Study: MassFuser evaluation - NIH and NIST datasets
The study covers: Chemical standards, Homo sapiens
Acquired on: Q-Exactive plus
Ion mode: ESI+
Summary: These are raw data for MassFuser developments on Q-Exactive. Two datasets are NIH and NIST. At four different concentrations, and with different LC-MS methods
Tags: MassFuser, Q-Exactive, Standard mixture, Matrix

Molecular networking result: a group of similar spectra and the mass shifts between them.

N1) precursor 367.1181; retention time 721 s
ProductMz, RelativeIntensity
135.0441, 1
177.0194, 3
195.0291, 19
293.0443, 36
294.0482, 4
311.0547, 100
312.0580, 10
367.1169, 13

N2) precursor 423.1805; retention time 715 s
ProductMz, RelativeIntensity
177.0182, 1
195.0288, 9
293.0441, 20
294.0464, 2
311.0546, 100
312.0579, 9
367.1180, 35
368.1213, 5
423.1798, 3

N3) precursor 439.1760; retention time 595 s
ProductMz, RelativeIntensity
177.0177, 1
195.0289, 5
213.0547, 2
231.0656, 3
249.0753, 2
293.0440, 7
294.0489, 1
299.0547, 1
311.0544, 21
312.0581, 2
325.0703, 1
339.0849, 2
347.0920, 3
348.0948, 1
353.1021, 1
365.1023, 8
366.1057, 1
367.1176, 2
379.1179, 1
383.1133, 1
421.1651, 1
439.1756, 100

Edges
N2 = N1 +C4H8 (56.0623)
N3 = N2 +O (15.9955)

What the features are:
N2: Neutral formula C25H26O6 ([M+H]+); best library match 8-prenylluteone, SMILES CC(C)=CCc1c(O)c(CC=C(C)C)c2occ(-c3ccc(O)cc3O)c(=O)c2c1O. The isomer 3-(3,4-dihydroxyphenyl)-5,7-dihydroxy-6,8-bis(3-methylbut-2-enyl)chromen-4-one (CC(C)=CCc1c(O)c(CC=C(C)C)c2occ(-c3ccc(O)c(O)c3)c(=O)c2c1O) fits about as well. (Phenylpropanoids and polyketides > Isoflavonoids)
N1: Ion formula probably C21H19O6+. May be an in-source fragment.
N3: Likely formula C25H26O7 ([M+H]+, ion C25H27O7+). Likely class: Isoflavonoids.
